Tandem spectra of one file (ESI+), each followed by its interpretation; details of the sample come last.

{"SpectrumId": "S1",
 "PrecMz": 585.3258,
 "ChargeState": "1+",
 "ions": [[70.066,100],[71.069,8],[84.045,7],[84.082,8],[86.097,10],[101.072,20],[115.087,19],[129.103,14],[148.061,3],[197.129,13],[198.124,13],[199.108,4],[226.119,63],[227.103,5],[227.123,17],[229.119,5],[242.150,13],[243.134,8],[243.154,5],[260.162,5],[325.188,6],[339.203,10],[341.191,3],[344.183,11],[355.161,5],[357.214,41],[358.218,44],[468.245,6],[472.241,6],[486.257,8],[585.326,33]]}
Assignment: Ion C26H45N6O9+, likely [M+H]+ of C26H44N6O9; structure open. Estimated probability 0.99. Retention 6.1 min.
Fragment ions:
70.066: C4H8N+
84.045: C4H6NO+
84.082: C5H10N+
86.097: C5H12N+
101.072: C4H9N2O+
115.087: C5H11N2O+
129.103: C6H13N2O+
197.129: C10H17N2O2+
198.124: C9H16N3O2+
199.108: C9H15N2O3+
226.119: C10H16N3O3+
227.103: C10H15N2O4+
229.119: C10H17N2O4+
242.150: C11H20N3O3+
243.134: C11H19N2O4+
260.162: C11H22N3O4+
344.183: C15H26N3O6+
472.241: C20H34N5O8+
486.257: C21H36N5O8+
585.326: precursor

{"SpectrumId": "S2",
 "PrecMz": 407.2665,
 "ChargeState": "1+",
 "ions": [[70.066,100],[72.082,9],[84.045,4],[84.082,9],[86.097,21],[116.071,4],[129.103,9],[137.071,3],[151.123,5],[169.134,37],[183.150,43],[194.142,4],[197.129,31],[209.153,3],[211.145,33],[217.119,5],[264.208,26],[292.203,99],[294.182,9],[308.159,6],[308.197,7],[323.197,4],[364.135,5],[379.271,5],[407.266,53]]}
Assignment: Ion formula C21H35N4O4+; adduct and structure open. Estimated probability 1.00. Retention 6.3 min.
Fragment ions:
70.066: C4H8N+
72.082: C4H10N+
84.045: C4H6NO+
84.082: C5H10N+
86.097: C5H12N+
129.103: C6H13N2O+
151.123: C9H15N2+
169.134: C9H17N2O+
183.150: C10H19N2O+
197.129: C10H17N2O2+
211.145: C11H19N2O2+
217.119: C9H17N2O4+
264.208: C15H26N3O+
292.203: C16H26N3O2+
294.182: C15H24N3O3+
308.197: C16H26N3O3+
323.197: C17H27N2O4+
379.271: C20H35N4O3+
407.266: precursor

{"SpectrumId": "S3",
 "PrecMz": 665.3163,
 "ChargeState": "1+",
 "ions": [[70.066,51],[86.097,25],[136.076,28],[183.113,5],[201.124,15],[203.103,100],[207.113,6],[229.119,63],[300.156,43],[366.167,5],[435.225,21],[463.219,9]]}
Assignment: Ion C30H45N6O11+, likely [M+H]+ of C30H44N6O11; structure open. Class: Polypeptides. Estimated probability 1.00. Retention 6.1 min.
Fragment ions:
70.066: C4H8N+
86.097: C5H12N+
136.076: C8H10NO+
183.113: C9H15N2O2+
201.124: C9H17N2O3+
203.103: C8H15N2O4+
207.113: C11H15N2O2+
229.119: C10H17N2O4+
300.156: C13H22N3O5+
366.167: C17H24N3O6+
Possible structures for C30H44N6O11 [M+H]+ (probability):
CC(C)CC(N)C(=O)NC(CC(=O)O)C(=O)NC(C)C(=O)NC(Cc1ccc(O)cc1)C(=O)N1CCCC1C(=O)NC(CO)C(=O)O (in silico): 0.14
not listed: 0.86

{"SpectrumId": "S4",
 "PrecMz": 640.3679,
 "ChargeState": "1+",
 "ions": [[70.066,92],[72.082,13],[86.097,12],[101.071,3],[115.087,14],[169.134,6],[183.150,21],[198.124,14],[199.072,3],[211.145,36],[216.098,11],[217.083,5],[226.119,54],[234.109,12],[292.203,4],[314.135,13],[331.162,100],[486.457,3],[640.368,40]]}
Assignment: Ion C29H50N7O9+, likely [M+H]+ of C29H49N7O9; structure open. Class: Polypeptides. Estimated probability 0.99. Retention 6.3 min.
Fragment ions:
70.066: C4H8N+
72.082: C4H10N+
86.097: C5H12N+
115.087: C5H11N2O+
169.134: C9H17N2O+
183.150: C10H19N2O+
198.124: C9H16N3O2+
211.145: C11H19N2O2+
216.098: C8H14N3O4+
217.083: C8H13N2O5+
226.119: C10H16N3O3+
234.109: C8H16N3O5+
314.135: C13H20N3O6+
331.162: C13H23N4O6+
640.368: precursor

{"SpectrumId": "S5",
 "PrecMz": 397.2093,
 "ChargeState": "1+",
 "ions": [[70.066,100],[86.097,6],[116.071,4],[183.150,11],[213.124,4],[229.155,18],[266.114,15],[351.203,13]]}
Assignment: Ion C18H29N4O6+, likely [M+H]+ of C18H28N4O6; structure open. Class: Polypeptides. Estimated probability 0.90. Retention 5.8 min.
Fragment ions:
70.066: C4H8N+
86.097: C5H12N+
183.150: C10H19N2O+
229.155: C11H21N2O3+
266.114: C12H16N3O4+
351.203: C17H27N4O4+
Possible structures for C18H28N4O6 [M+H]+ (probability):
CCC(C)C(NC(=O)C1CCCN1C(=O)CNC(=O)C1CCC(=O)N1)C(=O)O (in silico): 0.11
CC(C)CC(NC(=O)C1CCCN1C(=O)CNC(=O)C1CCC(=O)N1)C(=O)O (in silico): 0.03
not listed: 0.86

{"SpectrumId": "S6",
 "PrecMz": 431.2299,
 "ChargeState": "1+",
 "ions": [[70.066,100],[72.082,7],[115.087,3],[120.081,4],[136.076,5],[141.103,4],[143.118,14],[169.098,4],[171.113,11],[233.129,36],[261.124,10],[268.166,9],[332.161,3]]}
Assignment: Ion C22H31N4O5+, likely [M+H]+ of C22H30N4O5; structure open. Estimated probability 0.97. Retention 6.0 min.
Fragment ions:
70.066: C4H8N+
72.082: C4H10N+
136.076: C8H10NO+
141.103: C7H13N2O+
143.118: C7H15N2O+
169.098: C8H13N2O2+
171.113: C8H15N2O2+
233.129: C13H17N2O2+
261.124: C14H17N2O3+
268.166: C13H22N3O3+

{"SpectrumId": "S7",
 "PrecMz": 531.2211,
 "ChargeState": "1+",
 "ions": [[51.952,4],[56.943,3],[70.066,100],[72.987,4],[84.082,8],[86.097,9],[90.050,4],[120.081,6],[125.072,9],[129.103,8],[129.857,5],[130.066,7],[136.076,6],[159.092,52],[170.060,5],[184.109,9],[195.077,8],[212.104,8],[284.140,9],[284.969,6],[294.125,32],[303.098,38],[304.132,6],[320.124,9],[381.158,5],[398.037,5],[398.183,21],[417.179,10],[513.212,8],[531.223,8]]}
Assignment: Ion C24H31N6O8+, likely [M+H]+ of C24H30N6O8; structure open. Class: Polypeptides. Estimated probability 0.97. Retention 6.2 min.
Fragment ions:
70.066: C4H8N+
84.082: C5H10N+
86.097: C5H12N+
120.081: C8H10N+
125.072: C6H9N2O+
129.103: C6H13N2O+
130.066: C9H8N+
136.076: C8H10NO+
159.092: C10H11N2+
184.109: C8H14N3O2+
195.077: C9H11N2O3+
212.104: C9H14N3O3+
284.140: C16H18N3O2+
294.125: C17H16N3O2+
303.098: C15H15N2O5+
320.124: C15H18N3O5+
381.158: C20H21N4O4+
417.179: C20H25N4O6+
513.212: C24H29N6O7+
531.223: precursor
Possible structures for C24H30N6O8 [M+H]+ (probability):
NC(=O)CC(N)C(=O)N1CCCC1C(=O)NC(Cc1c[nH]c2ccccc12)C(=O)NC(CC(=O)O)C(=O)O (in silico): 0.22
not listed: 0.78

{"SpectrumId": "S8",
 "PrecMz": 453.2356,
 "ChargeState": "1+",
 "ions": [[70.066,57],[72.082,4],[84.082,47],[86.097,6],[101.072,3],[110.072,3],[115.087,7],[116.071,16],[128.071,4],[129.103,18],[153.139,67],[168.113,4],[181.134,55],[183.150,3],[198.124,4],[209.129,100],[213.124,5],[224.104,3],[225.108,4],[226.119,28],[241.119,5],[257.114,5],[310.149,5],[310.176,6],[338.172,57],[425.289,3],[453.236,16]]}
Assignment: Ion C21H33N4O7+, likely [M+H]+ of C21H32N4O7; structure open. Class: Polypeptides. Estimated probability 0.90. Retention 6.0 min.
Fragment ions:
70.066: C4H8N+
72.082: C4H10N+
84.082: C5H10N+
86.097: C5H12N+
115.087: C5H11N2O+
116.071: C5H10NO2+
128.071: C6H10NO2+
129.103: C6H13N2O+
153.139: C9H17N2+
181.134: C10H17N2O+
198.124: C9H16N3O2+
209.129: C11H17N2O2+
213.124: C10H17N2O3+
226.119: C10H16N3O3+
241.119: C11H17N2O4+
257.114: C11H17N2O5+
338.172: C16H24N3O5+
453.236: precursor

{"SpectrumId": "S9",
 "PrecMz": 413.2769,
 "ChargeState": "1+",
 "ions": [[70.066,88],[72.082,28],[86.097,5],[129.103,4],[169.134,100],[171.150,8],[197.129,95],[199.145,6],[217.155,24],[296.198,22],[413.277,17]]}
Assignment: Ion C20H37N4O5+, likely [M+H]+ of C20H36N4O5; structure open. Class: Polypeptides. Estimated probability 0.97. Retention 6.2 min.
Fragment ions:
70.066: C4H8N+
72.082: C4H10N+
86.097: C5H12N+
169.134: C9H17N2O+
171.150: C9H19N2O+
197.129: C10H17N2O2+
199.145: C10H19N2O2+
217.155: C10H21N2O3+
296.198: C15H26N3O3+
413.277: precursor
Possible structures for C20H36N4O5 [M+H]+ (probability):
CC(C)C(NC(=O)C(NC(=O)C(NC(=O)C1CCCN1)C(C)C)C(C)C)C(=O)O (in silico): 0.20
not listed: 0.80

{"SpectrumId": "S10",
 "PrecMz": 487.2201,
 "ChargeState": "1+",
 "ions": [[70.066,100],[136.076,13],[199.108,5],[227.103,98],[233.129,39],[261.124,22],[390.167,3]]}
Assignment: Ion C24H31N4O7+, likely [M+H]+ of C24H30N4O7; structure open. Estimated probability 0.98. Retention 6.1 min.
Fragment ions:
70.066: C4H8N+
136.076: C8H10NO+
199.108: C9H15N2O3+
227.103: C10H15N2O4+
233.129: C13H17N2O2+
261.124: C14H17N2O3+
Possible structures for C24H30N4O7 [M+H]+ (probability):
O=C(O)CCC1NC(=O)C2CCCN2C(=O)C(Cc2ccc(O)cc2)NC(=O)C2CCCN2C1=O (in silico): 0.19
not listed: 0.81

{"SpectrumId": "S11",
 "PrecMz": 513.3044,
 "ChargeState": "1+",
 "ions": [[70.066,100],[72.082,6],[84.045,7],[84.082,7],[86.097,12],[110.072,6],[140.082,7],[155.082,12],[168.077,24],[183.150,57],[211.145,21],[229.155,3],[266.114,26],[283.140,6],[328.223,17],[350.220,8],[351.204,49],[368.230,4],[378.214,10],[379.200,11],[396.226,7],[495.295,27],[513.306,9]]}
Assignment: Ion C23H41N6O7+, likely [M+H]+ of C23H40N6O7; structure open. Class: Polypeptides. Estimated probability 1.00. Retention 6.2 min.
Fragment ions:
70.066: C4H8N+
72.082: C4H10N+
84.045: C4H6NO+
84.082: C5H10N+
86.097: C5H12N+
110.072: C5H8N3+
140.082: C6H10N3O+
155.082: C7H11N2O2+
168.077: C7H10N3O2+
183.150: C10H19N2O+
211.145: C11H19N2O2+
266.114: C12H16N3O4+
283.140: C12H19N4O4+
328.223: C16H30N3O4+
350.220: C17H28N5O3+
351.204: C17H27N4O4+
378.214: C18H28N5O4+
379.200: C18H27N4O5+
396.226: C18H30N5O5+
495.295: C23H39N6O6+
513.306: precursor

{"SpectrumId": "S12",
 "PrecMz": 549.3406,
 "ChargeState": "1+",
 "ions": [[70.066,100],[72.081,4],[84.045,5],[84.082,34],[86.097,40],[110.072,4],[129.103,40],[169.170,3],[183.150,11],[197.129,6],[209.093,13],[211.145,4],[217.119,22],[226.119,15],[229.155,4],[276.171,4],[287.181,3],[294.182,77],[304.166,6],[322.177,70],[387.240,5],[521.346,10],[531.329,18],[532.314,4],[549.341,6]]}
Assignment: Ion C27H45N6O6+, likely [M+H]+ of C27H44N6O6; structure open. Estimated probability 0.96. Retention 5.9 min.
Fragment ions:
70.066: C4H8N+
72.081: C4H10N+
84.045: C4H6NO+
84.082: C5H10N+
86.097: C5H12N+
129.103: C6H13N2O+
183.150: C10H19N2O+
197.129: C10H17N2O2+
209.093: C10H13N2O3+
217.119: C9H17N2O4+
226.119: C10H16N3O3+
276.171: C15H22N3O2+
294.182: C15H24N3O3+
304.166: C16H22N3O3+
322.177: C16H24N3O4+
387.240: C21H31N4O3+
521.346: C26H45N6O5+
531.329: C27H43N6O5+
549.341: precursor

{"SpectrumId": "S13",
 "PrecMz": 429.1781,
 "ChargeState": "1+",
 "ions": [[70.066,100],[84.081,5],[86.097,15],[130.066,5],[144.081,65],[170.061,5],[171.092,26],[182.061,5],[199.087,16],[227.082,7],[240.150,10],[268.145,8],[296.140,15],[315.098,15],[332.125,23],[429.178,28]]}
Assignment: Ion C21H25N4O6+, likely [M+H]+ of C21H24N4O6; structure open. Class: Carboxylic acids and derivatives. Estimated probability 0.99. Retention 6.2 min.
Fragment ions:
70.066: C4H8N+
84.081: C5H10N+
86.097: C5H12N+
130.066: C9H8N+
144.081: C10H10N+
170.061: C11H8NO+
171.092: C11H11N2+
182.061: C12H8NO+
199.087: C12H11N2O+
227.082: C13H11N2O2+
240.150: C15H18N3+
268.145: C16H18N3O+
296.140: C17H18N3O2+
315.098: C16H15N2O5+
332.125: C16H18N3O5+
429.178: precursor
Possible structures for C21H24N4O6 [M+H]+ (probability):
O=C(O)CC(NC(=O)C1Cc2c([nH]c3ccccc23)CN1C(=O)C1CCCN1)C(=O)O (in silico): 0.22
not listed: 0.78

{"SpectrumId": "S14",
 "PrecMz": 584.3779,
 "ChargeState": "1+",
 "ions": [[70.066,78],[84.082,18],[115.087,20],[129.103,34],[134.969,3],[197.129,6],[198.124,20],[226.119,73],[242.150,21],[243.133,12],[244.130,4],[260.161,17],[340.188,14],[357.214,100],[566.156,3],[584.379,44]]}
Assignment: Ion C27H50N7O7+, likely [M+H]+ of C27H49N7O7; structure open. Estimated probability 1.00. Retention 6.0 min.
Fragment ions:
70.066: C4H8N+
84.082: C5H10N+
115.087: C5H11N2O+
129.103: C6H13N2O+
197.129: C10H17N2O2+
198.124: C9H16N3O2+
226.119: C10H16N3O3+
242.150: C11H20N3O3+
243.133: C9H17N5O3+•
244.130: C10H18N3O4+
260.161: C11H22N3O4+
340.188: C16H26N3O5+
357.214: C16H29N4O5+
584.379: precursor
Possible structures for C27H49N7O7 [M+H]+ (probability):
CC(C)CC(NC(=O)C(CCC(N)=O)NC(=O)C1CCCN1C(=O)C(NC(=O)C(N)CCCCN)C(C)C)C(=O)O (in silico): 0.09
CCC(C)C(NC(=O)C(CCC(N)=O)NC(=O)C1CCCN1C(=O)C(NC(=O)C(N)CCCCN)C(C)C)C(=O)O (in silico): 0.03
not listed: 0.88

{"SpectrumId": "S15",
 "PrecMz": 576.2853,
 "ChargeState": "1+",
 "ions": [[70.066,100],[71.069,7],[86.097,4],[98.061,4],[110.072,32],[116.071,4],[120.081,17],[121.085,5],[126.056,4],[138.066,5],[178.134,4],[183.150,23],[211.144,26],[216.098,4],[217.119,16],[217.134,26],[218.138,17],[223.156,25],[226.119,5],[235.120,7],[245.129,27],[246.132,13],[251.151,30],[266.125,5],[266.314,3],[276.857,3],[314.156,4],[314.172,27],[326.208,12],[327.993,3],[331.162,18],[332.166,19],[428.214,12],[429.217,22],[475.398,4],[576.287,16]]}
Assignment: Ion C28H42N5O6S+, likely [M+H]+ of C28H41N5O6S; structure open. Class: Polypeptides. Estimated probability 0.97. Retention 5.8 min.
Fragment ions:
70.066: C4H8N+
86.097: C5H12N+
110.072: C5H8N3+
116.071: C5H10NO2+
120.081: C8H10N+
138.066: C6H8N3O+
183.150: C10H19N2O+
211.144: C11H19N2O2+
217.119: C9H17N2O4+
217.134: C13H17N2O+
226.119: C10H16N3O3+
235.120: C11H15N4O2+
245.129: C14H17N2O2+
251.151: C12H19N4O2+
314.172: C14H24N3O5+
326.208: C22H30S+•
428.214: C24H32N2O3S+•
576.287: precursor

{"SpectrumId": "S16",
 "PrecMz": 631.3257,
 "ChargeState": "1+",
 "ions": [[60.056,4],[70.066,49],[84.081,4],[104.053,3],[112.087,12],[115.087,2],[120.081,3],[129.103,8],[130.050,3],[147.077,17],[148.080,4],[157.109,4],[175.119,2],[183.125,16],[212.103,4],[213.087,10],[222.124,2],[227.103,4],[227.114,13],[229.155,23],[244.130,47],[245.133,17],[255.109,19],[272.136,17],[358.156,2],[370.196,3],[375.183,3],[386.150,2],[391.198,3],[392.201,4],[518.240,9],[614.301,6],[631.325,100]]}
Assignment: Ion C26H47N8O8S+, likely [M+H]+ of C26H46N8O8S; structure open. Estimated probability 0.91. Retention 6.0 min.
Fragment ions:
70.066: C4H8N+
84.081: C5H10N+
104.053: C4H10NS+
112.087: C5H10N3+
120.081: C8H10N+
129.103: C6H13N2O+
130.050: C5H8NO3+
147.077: C5H11N2O3+
157.109: C6H13N4O+
183.125: C8H15N4O+
212.103: C9H14N3O3+
213.087: C9H13N2O4+
227.103: C10H15N2O4+
229.155: C11H21N2O3+
244.130: C10H18N3O4+
255.109: C10H15N4O4+
375.183: C14H27N6O4S+
391.198: C11H31N6O7S+
392.201: C20H30N3O3S+
518.240: C20H36N7O7S+
631.325: precursor
Possible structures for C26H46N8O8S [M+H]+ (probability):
CSCCC(NC(=O)C(CC(=O)O)NC(=O)C(N)CCCNC(=N)N)C(=O)N1CCCC1C(=O)NC(CC(C)C)C(=O)O (in silico): 0.11
not listed: 0.89

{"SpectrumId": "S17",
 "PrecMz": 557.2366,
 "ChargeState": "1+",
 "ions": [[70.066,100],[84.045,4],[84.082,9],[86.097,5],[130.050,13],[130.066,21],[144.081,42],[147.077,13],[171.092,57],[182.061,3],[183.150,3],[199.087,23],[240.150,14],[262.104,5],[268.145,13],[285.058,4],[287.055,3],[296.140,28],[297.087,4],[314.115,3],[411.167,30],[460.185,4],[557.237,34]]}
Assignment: Ion C26H33N6O8+, likely [M+H]+ of C26H32N6O8; structure open. Class: Carboxylic acids and derivatives. Estimated probability 0.97. Retention 6.1 min.
Fragment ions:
70.066: C4H8N+
84.045: C4H6NO+
84.082: C5H10N+
86.097: C5H12N+
130.050: C5H8NO3+
130.066: C9H8N+
144.081: C10H10N+
147.077: C5H11N2O3+
171.092: C11H11N2+
199.087: C12H11N2O+
240.150: C15H18N3+
262.104: C9H16N3O6+
268.145: C16H18N3O+
296.140: C17H18N3O2+
411.167: C21H23N4O5+
460.185: C21H26N5O7+
557.237: precursor
Possible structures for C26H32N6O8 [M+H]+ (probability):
NC(=O)CCC(NC(=O)C(CC(=O)O)NC(=O)C1Cc2c([nH]c3ccccc23)CN1C(=O)C1CCCN1)C(=O)O (in silico): 0.10
not listed: 0.90

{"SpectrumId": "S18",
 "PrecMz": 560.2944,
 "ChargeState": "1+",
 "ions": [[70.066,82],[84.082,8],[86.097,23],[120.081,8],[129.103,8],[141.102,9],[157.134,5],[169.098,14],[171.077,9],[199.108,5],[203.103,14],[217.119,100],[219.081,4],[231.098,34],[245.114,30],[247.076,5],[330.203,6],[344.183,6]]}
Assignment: Ion C24H42N5O10+, likely [M+H]+ of C24H41N5O10; structure open. Class: Polypeptides. Estimated probability 0.91. Retention 6.0 min.
Fragment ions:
70.066: C4H8N+
84.082: C5H10N+
86.097: C5H12N+
120.081: C8H10N+
129.103: C6H13N2O+
141.102: C7H13N2O+
157.134: C8H17N2O+
169.098: C8H13N2O2+
171.077: C7H11N2O3+
199.108: C9H15N2O3+
203.103: C8H15N2O4+
217.119: C9H17N2O4+
219.081: C16H11O+
231.098: C9H15N2O5+
245.114: C10H17N2O5+
247.076: C17H11O2+
330.203: C15H28N3O5+
344.183: C15H26N3O6+
Possible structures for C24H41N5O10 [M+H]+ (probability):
CCC(C)C(NC(=O)C(CCC(=O)O)NC(=O)C(N)C(C)O)C(=O)N1CCCC1C(=O)NC(C(=O)O)C(C)O (in silico): 0.09
CC(C)CC(NC(=O)C(CCC(=O)O)NC(=O)C(N)C(C)O)C(=O)N1CCCC1C(=O)NC(C(=O)O)C(C)O (in silico): 0.05
not listed: 0.86

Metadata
Organism or sample type: Pseudomonas frederiksbergensis
Acquired on: Q Exactive
Study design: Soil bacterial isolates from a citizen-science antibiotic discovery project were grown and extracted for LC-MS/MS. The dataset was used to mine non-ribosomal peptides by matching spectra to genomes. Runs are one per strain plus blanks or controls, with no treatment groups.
Preparation in this study: Strains cultured, extracted and analyzed by LC-MS/MS on a Q Exactive.
Strain: OS210
Title: Tiny Earth JGI strains Batch 1
Accession: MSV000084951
